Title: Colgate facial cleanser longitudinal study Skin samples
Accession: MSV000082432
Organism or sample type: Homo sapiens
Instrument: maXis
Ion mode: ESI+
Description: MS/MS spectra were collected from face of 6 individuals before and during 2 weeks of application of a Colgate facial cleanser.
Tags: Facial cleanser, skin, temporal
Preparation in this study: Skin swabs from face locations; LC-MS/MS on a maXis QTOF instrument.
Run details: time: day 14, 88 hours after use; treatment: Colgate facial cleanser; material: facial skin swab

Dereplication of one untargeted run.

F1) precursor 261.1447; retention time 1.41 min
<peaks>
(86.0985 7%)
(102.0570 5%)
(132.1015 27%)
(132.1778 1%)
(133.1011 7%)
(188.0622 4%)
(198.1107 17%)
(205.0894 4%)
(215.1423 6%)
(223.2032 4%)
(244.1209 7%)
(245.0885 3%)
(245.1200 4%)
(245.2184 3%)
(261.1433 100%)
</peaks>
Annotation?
Likely formula C11H20N2O5 ([M+H]+, ion C11H21N2O5+). Likely class: Carboxylic acids and derivatives. Confidence 0.98.
Fragment ions: 261.1433 = precursor; 198.1107 = C10H16NO3+ (loss of CH5NO2); 133.1011 = C10H13+; 132.1015 = C6H14NO2+
Ranked candidates for C11H20N2O5 [M+H]+: gamma-Glu-Ile, CCC(C)C(NC(=O)CCC(N)C(=O)O)C(=O)O, p=0.35; 2-[[(4S)-4-amino-4-carboxybutanoyl]amino]hexanoic acid, CCCCC(NC(=O)CCC(N)C(=O)O)C(=O)O, p=0.20; Glu-Leu, CC(C)CC(NC(=O)C(N)CCC(=O)O)C(=O)O, p=0.13; gamma-Glutamylleucine, CC(C)CC(NC(=O)CCC(N)C(=O)O)C(=O)O, p=0.12; none of these, p=0.20

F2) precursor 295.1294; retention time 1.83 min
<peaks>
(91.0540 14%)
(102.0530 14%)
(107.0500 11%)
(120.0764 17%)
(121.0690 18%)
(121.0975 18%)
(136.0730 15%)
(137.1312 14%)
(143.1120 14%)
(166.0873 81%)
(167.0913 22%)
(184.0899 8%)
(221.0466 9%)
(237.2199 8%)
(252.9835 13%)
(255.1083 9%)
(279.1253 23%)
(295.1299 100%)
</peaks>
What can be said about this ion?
Likely formula C14H18N2O5 ([M+H]+, ion C14H19N2O5+). Likely class: Carboxylic acids and derivatives. Confidence 0.94.
Fragment ions: 295.1299 = precursor; 166.0873 = C9H12NO2+; 137.1312 = C10H17+; 121.0975 = C4H13N2O2+; 107.0500 = C7H7O+; 91.0540 = C7H7+
Ranked candidates for C14H18N2O5 [M+H]+: Glutamylphenylalanine, NC(CCC(=O)NC(Cc1ccccc1)C(=O)O)C(=O)O, p=0.43; 4-amino-4-[(1-carboxy-2-phenylethyl)carbamoyl]butanoic acid, NC(CCC(=O)O)C(=O)NC(Cc1ccccc1)C(=O)O, p=0.07; none of these, p=0.50

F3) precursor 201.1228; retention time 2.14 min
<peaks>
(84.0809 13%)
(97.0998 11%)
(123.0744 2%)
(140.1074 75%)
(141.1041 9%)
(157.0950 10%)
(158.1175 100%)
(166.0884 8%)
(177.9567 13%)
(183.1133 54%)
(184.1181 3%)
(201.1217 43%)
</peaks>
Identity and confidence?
Likely formula C9H16N2O3 ([M+H]+, ion C9H17N2O3+). Confidence 0.87.
Fragment ions: 201.1217 = precursor; 183.1133 = C9H15N2O2+ (loss of H2O); 158.1175 = C8H16NO2+ (loss of HNCO); 140.1074 = C8H14NO+ (loss of CH3NO2); 97.0998 = C7H13+; 84.0809 = C5H10N+

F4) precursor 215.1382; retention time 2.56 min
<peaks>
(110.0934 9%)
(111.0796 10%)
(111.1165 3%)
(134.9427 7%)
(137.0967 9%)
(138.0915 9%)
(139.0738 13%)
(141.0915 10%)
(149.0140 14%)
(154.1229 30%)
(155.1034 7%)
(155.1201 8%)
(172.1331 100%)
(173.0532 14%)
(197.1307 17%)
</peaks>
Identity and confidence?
Likely formula C10H18N2O3 ([M+H]+, ion C10H19N2O3+). Confidence 0.94.
Fragment ions: 172.1331 = C9H18NO2+ (loss of HNCO); 154.1229 = C9H16NO+ (loss of CH3NO2); 141.0915 = C8H13O2+ (loss of C2H6N2O); 139.0738 = C8H11O2+ (loss of C2H8N2O); 138.0915 = C8H12NO+ (loss of C2H7NO2); 137.0967 = C9H13O+ (loss of CH6N2O2); 111.0796 = C7H11O+
Ranked candidates for C10H18N2O3 [M+H]+: Dethiobiotin, CC1NC(=O)NC1CCCCCC(=O)O, p=0.37; 2-[1-[(carbamoylamino)methyl]cyclohexyl]acetic acid, NC(=O)NCC1(CC(=O)O)CCCCC1, p=0.16; none of these, p=0.47

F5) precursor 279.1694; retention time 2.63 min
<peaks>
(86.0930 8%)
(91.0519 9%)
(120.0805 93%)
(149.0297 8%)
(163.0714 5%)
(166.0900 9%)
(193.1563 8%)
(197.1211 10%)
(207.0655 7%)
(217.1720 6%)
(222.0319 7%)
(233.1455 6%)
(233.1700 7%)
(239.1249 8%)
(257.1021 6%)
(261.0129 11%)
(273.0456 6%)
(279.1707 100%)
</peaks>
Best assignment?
Likely formula C15H22N2O3 ([M+H]+, ion C15H23N2O3+). Likely class: Carboxylic acids and derivatives. Confidence 0.96.
Fragment ions: 279.1707 = precursor; 120.0805 = C8H10N+

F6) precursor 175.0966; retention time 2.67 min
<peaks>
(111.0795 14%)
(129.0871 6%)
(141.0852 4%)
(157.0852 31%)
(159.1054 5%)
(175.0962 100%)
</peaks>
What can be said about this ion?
Likely formula C8H14O4 ([M+H]+, ion C8H15O4+). Confidence 0.96.
Fragment ions: 175.0962 = precursor; 157.0852 = C8H13O3+ (loss of H2O); 111.0795 = C7H11O+ (loss of CH2O2 + H2O)
Ranked candidates for C8H14O4 [M+H]+: Suberic acid, O=C(O)CCCCCCC(=O)O, p=0.30; none of these, p=0.70

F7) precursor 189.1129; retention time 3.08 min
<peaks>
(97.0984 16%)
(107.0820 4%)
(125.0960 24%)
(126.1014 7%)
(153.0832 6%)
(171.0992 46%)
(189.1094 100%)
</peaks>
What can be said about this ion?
[M+H]+, C9H16O4, O=C(O)CCCCCCCC(=O)O, Azelaic acid [level 2]. Belongs to Fatty Acyls.
Fragment ions: 125.0960 = C8H13O+ (loss of CH2O2 + H2O)

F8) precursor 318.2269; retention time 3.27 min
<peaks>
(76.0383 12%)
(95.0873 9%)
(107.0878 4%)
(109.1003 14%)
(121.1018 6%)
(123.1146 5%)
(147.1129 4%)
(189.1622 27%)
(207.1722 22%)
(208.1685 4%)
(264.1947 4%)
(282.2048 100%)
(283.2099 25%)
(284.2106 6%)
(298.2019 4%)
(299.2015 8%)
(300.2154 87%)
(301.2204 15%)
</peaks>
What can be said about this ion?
Likely formula C16H31NO5 ([M+H]+, ion C16H32NO5+). Likely class: Carboxylic acids and derivatives. Confidence 0.96.
Fragment ions: 300.2154 = C16H30NO4+ (loss of H2O); 282.2048 = C16H28NO3+ (loss of 2 H2O); 264.1947 = C16H26NO2+ (loss of 3 H2O); 208.1685 = C13H22NO+; 189.1622 = C14H21+; 121.1018 = C9H13+; 109.1003 = C8H13+; 76.0383 = C2H6NO2+

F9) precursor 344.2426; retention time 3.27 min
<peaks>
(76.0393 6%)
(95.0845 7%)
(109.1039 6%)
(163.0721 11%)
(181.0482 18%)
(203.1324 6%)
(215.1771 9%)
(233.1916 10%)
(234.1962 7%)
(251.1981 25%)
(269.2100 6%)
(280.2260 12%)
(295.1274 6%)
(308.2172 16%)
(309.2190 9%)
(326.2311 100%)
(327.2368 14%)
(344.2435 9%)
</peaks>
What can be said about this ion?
Ion formula C18H34NO5+; adduct and structure open. Confidence 0.96.
Fragment ions: 344.2435 = precursor; 326.2311 = C18H32NO4+ (loss of H2O); 280.2260 = C17H30NO2+ (loss of CH2O2 + H2O); 269.2100 = C16H29O3+ (loss of C2H5NO2); 251.1981 = C16H27O2+ (loss of C2H7NO3); 181.0482 = C9H9O4+; 95.0845 = C7H11+; 76.0393 = C2H6NO2+

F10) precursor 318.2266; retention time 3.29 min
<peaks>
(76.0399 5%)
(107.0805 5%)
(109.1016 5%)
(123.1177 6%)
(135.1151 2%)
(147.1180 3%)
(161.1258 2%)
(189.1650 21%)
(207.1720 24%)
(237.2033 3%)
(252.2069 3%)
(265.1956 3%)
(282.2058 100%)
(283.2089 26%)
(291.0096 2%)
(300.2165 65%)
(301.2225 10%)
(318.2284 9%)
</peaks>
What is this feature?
Likely formula C16H31NO5 ([M+H]+, ion C16H32NO5+). Likely class: Carboxylic acids and derivatives. Confidence 0.96.
Fragment ions: 318.2284 = precursor; 300.2165 = C16H30NO4+ (loss of H2O); 282.2058 = C16H28NO3+ (loss of 2 H2O); 189.1650 = C14H21+; 123.1177 = C9H15+; 109.1016 = C8H13+; 76.0399 = C2H6NO2+

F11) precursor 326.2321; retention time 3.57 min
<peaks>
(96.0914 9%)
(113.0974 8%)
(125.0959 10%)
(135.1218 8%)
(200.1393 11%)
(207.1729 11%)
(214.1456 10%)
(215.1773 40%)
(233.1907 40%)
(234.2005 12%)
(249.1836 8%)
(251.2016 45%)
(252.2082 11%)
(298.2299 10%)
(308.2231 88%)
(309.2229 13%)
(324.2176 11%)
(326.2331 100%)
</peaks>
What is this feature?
Ion formula C18H32NO4+; adduct and structure open. Confidence 0.98.
Fragment ions: 326.2331 = precursor; 308.2231 = C18H30NO3+ (loss of H2O); 251.2016 = C16H27O2+ (loss of C2H5NO2); 249.1836 = C16H25O2+ (loss of C2H7NO2); 233.1907 = C16H25O+ (loss of C2H7NO3); 215.1773 = C16H23+; 207.1729 = C14H23O+; 125.0959 = C8H13O+

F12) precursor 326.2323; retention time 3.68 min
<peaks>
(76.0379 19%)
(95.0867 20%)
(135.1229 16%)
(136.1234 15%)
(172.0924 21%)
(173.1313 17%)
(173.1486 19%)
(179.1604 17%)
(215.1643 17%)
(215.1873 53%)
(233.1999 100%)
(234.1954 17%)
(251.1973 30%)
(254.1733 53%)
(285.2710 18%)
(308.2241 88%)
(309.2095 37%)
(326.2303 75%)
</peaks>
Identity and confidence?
Ion formula C18H32NO4+; adduct and structure open. Confidence 0.92.
Fragment ions: 326.2303 = precursor; 308.2241 = C18H30NO3+ (loss of H2O); 254.1733 = C14H24NO3+ (loss of C4H8O); 215.1643 = C12H23O3+; 173.1313 = C13H17+; 76.0379 = C2H6NO2+

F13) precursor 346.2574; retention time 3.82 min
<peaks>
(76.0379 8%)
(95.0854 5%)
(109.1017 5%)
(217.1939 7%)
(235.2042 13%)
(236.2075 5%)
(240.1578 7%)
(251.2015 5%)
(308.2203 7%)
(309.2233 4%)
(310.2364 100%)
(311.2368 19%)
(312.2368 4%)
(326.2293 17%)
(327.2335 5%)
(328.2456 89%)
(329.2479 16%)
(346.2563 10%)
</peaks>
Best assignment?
Likely formula C18H35NO5 ([M+H]+, ion C18H36NO5+). Likely class: Carboxylic acids and derivatives. Confidence 0.92.
Fragment ions: 346.2563 = precursor; 328.2456 = C18H34NO4+ (loss of H2O); 310.2364 = C18H32NO3+ (loss of 2 H2O); 251.2015 = C16H27O2+ (loss of C2H9NO3); 235.2042 = C16H27O+; 217.1939 = C16H25+; 109.1017 = C8H13+; 95.0854 = C7H11+; 76.0379 = C2H6NO2+
Ranked candidates for C18H35NO5 [M+H]+: CCCCCCC(O)C(O)CCCCCCCC(=O)NCC(=O)O (in silico), p=0.05; O=C(O)CNC(=O)CCCCCCCC(O)CCCCCCCO (in silico), p=0.04; O=C(O)CNC(=O)CCCCCCCCC(O)CCCCCCO (in silico), p=0.04; none of these, p=0.87

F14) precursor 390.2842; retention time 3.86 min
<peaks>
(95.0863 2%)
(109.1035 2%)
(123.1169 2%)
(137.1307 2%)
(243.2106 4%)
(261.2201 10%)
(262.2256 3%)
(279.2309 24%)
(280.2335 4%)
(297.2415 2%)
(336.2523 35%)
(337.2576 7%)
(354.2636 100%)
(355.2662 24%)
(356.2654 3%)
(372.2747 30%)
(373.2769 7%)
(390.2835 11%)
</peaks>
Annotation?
Likely formula C20H39NO6 ([M+H]+, ion C20H40NO6+). Likely class: Carboxylic acids and derivatives. Confidence 0.98.
Fragment ions: 390.2835 = precursor; 372.2747 = C20H38NO5+ (loss of H2O); 354.2636 = C20H36NO4+ (loss of 2 H2O); 336.2523 = C20H34NO3+ (loss of 3 H2O); 279.2309 = C18H31O2+; 261.2201 = C18H29O+; 243.2106 = C18H27+
Ranked candidates for C20H39NO6 [M+H]+: O=C(O)CNC(=O)CCCCCCCC(O)C(O)CCCCCCCCO (in silico), p=0.15; CCCCCCC(O)CC(O)C(O)CCCCCCCC(=O)NCC(=O)O (in silico), p=0.03; none of these, p=0.82

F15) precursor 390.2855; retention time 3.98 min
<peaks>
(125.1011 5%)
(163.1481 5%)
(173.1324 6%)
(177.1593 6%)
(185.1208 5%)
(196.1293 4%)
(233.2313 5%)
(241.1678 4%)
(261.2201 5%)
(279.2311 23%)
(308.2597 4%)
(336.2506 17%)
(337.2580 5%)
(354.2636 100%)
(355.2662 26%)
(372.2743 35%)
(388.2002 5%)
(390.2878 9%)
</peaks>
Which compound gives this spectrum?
Likely formula C20H39NO6 ([M+H]+, ion C20H40NO6+). Likely class: Carboxylic acids and derivatives. Confidence 0.93.
Fragment ions: 390.2878 = precursor; 372.2743 = C20H38NO5+ (loss of H2O); 354.2636 = C20H36NO4+ (loss of 2 H2O); 337.2580 = C17H37O6+ (loss of C3H3N); 308.2597 = C19H34NO2+ (loss of CH6O4); 279.2311 = C18H31O2+; 261.2201 = C18H29O+; 173.1324 = C13H17+; 163.1481 = C12H19+
Ranked candidates for C20H39NO6 [M+H]+: O=C(O)CNC(=O)CCCCCCCC(O)C(O)CCCCCCCCO (in silico), p=0.15; CCCCCCC(O)CC(O)C(O)CCCCCCCC(=O)NCC(=O)O (in silico), p=0.03; none of these, p=0.82

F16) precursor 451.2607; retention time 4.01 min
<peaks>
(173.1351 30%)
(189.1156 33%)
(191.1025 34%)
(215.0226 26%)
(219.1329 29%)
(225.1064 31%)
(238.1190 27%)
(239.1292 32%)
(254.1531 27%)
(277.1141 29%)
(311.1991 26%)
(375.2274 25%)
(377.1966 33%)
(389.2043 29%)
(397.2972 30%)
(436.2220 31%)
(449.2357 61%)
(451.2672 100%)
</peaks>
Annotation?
Not annotated.

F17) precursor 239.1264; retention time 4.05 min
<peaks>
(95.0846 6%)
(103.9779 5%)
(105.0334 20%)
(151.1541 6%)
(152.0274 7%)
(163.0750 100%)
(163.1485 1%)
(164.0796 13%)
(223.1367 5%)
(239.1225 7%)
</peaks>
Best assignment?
Likely formula C13H18O4 ([M+H]+, ion C13H19O4+). Likely class: Benzene and substituted derivatives. Confidence 0.98.
Fragment ions: 163.0750 = C10H11O2+ (loss of C3H8O2); 105.0334 = C7H5O+; 95.0846 = C7H11+
Ranked candidates for C13H18O4 [M+H]+: 1-(2-hydroxypropoxy)propan-2-yl benzoate, CC(O)COCC(C)OC(=O)c1ccccc1, p=0.30; 3-(3-hydroxypropoxy)propyl benzoate, O=C(OCCCOCCCO)c1ccccc1, p=0.12; 2-(2-hydroxypropoxy)propyl benzoate, CC(O)COC(C)COC(=O)c1ccccc1, p=0.06; 1-(1-hydroxypropan-2-yloxy)propan-2-yl benzoate, CC(CO)OCC(C)OC(=O)c1ccccc1, p=0.06; 2-(1-hydroxypropan-2-yloxy)propyl benzoate, CC(CO)OC(C)COC(=O)c1ccccc1, p=0.03; none of these, p=0.43

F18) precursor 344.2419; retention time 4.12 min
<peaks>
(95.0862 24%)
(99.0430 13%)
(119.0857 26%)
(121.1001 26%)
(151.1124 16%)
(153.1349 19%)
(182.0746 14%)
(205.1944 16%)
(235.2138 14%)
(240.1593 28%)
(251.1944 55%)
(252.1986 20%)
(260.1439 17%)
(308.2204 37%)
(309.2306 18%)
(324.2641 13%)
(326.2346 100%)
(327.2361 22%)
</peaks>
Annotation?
Ion formula C18H34NO5+; adduct and structure open. Confidence 0.90.
Fragment ions: 326.2346 = C18H32NO4+ (loss of H2O); 308.2204 = C18H30NO3+ (loss of 2 H2O); 240.1593 = C13H22NO3+; 205.1944 = C15H25+; 151.1124 = C10H15O+; 121.1001 = C9H13+; 119.0857 = C9H11+; 99.0430 = C5H7O2+; 95.0862 = C7H11+

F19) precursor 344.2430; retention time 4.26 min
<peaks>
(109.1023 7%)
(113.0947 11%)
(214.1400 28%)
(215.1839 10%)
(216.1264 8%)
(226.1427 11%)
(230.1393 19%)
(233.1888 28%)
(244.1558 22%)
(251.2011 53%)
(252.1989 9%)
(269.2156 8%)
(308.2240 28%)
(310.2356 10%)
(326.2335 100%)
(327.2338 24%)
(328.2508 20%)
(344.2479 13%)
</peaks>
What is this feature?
Ion formula C18H34NO5+; adduct and structure open. Confidence 0.91.
Fragment ions: 326.2335 = C18H32NO4+ (loss of H2O); 308.2240 = C18H30NO3+ (loss of 2 H2O); 251.2011 = C16H27O2+ (loss of C2H7NO3); 244.1558 = C12H22NO4+; 233.1888 = C16H25O+; 230.1393 = C11H20NO4+; 226.1427 = C12H20NO3+; 113.0947 = C7H13O+; 109.1023 = C8H13+

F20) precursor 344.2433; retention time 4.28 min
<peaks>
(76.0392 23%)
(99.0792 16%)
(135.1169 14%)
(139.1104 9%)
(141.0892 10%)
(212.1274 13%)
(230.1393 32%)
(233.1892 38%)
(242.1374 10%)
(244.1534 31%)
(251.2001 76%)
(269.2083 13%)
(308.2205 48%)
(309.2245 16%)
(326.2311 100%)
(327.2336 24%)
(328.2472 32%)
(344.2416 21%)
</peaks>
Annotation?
Likely formula C18H33NO5 ([M+H]+, ion C18H34NO5+). Confidence 0.95.
Fragment ions: 344.2416 = precursor; 326.2311 = C18H32NO4+ (loss of H2O); 308.2205 = C18H30NO3+ (loss of 2 H2O); 251.2001 = C16H27O2+ (loss of C2H7NO3); 244.1534 = C12H22NO4+; 242.1374 = C12H20NO4+; 233.1892 = C16H25O+; 230.1393 = C11H20NO4+; 212.1274 = C11H18NO3+; 139.1104 = C9H15O+; 135.1169 = C10H15+; 99.0792 = C6H11O+; 76.0392 = C2H6NO2+

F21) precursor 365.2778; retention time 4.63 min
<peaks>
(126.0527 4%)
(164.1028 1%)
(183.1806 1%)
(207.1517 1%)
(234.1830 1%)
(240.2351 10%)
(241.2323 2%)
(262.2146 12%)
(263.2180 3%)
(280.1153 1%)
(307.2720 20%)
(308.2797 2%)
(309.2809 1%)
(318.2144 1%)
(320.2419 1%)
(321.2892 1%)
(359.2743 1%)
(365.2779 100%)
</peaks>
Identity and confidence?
[M+Na]+ of C19H38N2O3: Lauramidopropyl betaine, CCCCCCCCCCCC(=O)NCCC[N+](C)(C)CC(=O)[O-], or an isomer much like it. Likely class: Carboxylic acids and derivatives. Confidence 0.90.
Fragment ions: 365.2779 = precursor; 321.2892 = C18H38N2NaO+ (loss of CO2); 126.0527 = C4H9NNaO2+
Ranked candidates for C19H38N2O3 [M+Na]+: Lauramidopropyl betaine, CCCCCCCCCCCC(=O)NCCC[N+](C)(C)CC(=O)[O-], p=0.90; none of these, p=0.10

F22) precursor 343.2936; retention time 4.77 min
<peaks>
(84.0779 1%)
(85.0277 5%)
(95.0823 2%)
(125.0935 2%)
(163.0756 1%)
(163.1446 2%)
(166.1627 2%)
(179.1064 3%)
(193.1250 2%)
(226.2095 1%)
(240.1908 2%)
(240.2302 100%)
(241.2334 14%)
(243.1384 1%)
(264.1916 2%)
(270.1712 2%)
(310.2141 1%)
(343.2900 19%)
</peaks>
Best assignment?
Ion formula C19H39N2O3+; adduct and structure open. Likely class: Carboxylic acids and derivatives. Confidence 1.00.
Fragment ions: 240.2302 = C15H30NO+; 85.0277 = C4H5O2+

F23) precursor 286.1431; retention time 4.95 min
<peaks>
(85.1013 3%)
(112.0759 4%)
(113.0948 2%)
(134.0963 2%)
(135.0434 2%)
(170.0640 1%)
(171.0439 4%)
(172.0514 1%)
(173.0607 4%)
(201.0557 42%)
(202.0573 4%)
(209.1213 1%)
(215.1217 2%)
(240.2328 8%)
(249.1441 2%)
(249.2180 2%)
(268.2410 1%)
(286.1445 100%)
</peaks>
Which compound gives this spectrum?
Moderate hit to Piperine, O=C(C=CC=Cc1ccc2c(c1)OCO2)N1CCCCC1; C17H19NO3 as [M+H]+. The formula is firmer than the structure. Class: Alkaloids and derivatives.
Fragment ions: 286.1445 = precursor; 201.0557 = C12H9O3+ (loss of C5H11N); 173.0607 = C11H9O2+; 171.0439 = C11H7O2+; 135.0434 = C8H7O2+; 112.0759 = C6H10NO+

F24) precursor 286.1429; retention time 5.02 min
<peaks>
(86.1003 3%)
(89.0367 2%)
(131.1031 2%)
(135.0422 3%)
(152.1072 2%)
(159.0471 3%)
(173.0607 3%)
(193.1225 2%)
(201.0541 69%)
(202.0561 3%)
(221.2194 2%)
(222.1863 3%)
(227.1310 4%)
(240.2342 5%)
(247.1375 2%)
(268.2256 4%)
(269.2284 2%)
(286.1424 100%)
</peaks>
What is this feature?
Ion formula C17H20NO3+; adduct and structure open. Likely class: Benzodioxoles. Confidence 1.00.
Fragment ions: 286.1424 = precursor; 201.0541 = C12H9O3+ (loss of C5H11N); 173.0607 = C11H9O2+

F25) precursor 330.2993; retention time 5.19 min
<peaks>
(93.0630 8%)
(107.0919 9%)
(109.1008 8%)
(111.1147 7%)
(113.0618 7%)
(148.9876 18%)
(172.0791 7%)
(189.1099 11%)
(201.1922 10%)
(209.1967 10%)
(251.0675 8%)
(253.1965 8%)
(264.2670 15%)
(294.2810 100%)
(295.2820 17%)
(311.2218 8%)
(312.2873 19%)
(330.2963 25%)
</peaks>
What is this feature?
Ion formula C19H40NO3+; adduct and structure open. Confidence 0.98.
Fragment ions: 330.2963 = precursor; 312.2873 = C19H38NO2+ (loss of H2O); 294.2810 = C19H36NO+ (loss of 2 H2O); 264.2670 = C18H34N+ (loss of CH6O3); 109.1008 = C8H13+

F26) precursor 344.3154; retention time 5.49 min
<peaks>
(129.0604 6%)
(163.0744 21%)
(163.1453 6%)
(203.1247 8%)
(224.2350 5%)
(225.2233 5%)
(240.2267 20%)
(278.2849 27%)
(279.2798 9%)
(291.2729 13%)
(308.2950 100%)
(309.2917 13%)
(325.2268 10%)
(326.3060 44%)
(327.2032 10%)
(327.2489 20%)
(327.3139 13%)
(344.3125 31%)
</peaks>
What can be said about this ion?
Ion formula C20H42NO3+; adduct and structure open. Confidence 1.00.
Fragment ions: 344.3125 = precursor; 326.3060 = C20H40NO2+ (loss of H2O); 308.2950 = C20H38NO+ (loss of 2 H2O); 278.2849 = C19H36N+ (loss of CH6O3)

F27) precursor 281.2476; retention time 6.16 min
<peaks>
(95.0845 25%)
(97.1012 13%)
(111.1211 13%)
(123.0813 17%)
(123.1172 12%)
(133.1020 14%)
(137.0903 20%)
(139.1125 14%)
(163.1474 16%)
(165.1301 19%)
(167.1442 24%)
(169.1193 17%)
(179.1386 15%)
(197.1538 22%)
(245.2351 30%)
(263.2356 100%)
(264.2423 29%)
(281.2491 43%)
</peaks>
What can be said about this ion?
Ion formula C18H33O2+; adduct and structure open. Confidence 0.99.
Fragment ions: 281.2491 = precursor; 263.2356 = C18H31O+ (loss of H2O); 197.1538 = C12H21O2+ (loss of C6H12); 163.1474 = C12H19+; 139.1125 = C9H15O+; 133.1020 = C10H13+; 123.1172 = C9H15+; 123.0813 = C8H11O+; 97.1012 = C7H13+; 95.0845 = C7H11+

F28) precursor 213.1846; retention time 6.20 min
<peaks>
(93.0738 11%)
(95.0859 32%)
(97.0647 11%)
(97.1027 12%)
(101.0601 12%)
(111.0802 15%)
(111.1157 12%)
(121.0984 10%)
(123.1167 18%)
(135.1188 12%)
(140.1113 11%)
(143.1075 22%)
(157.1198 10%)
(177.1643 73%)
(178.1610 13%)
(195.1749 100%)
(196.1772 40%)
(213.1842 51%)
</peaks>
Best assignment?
Ion formula C13H25O2+; adduct and structure open. Likely class: Lactones. May be an in-source fragment. Confidence 0.92.
Fragment ions: 213.1842 = precursor; 195.1749 = C13H23O+ (loss of H2O); 177.1643 = C13H21+ (loss of 2 H2O); 143.1075 = C8H15O2+ (loss of C5H10); 123.1167 = C9H15+ (loss of C4H10O2); 111.1157 = C8H15+; 111.0802 = C7H11O+; 101.0601 = C5H9O2+; 97.0647 = C6H9O+; 95.0859 = C7H11+

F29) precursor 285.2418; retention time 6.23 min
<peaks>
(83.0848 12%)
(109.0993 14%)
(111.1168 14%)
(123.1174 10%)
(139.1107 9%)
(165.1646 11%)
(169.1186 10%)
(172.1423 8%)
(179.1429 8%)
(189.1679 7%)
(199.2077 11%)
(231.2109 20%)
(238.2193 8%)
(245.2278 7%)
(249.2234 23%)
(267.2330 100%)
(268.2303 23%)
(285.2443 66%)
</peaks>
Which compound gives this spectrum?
Ion formula C17H33O3+; adduct and structure open. Confidence 0.97.
Fragment ions: 285.2443 = precursor; 267.2330 = C17H31O2+ (loss of H2O); 231.2109 = C17H27+ (loss of 3 H2O); 165.1646 = C12H21+; 139.1107 = C9H15O+; 123.1174 = C9H15+; 111.1168 = C8H15+; 83.0848 = C6H11+
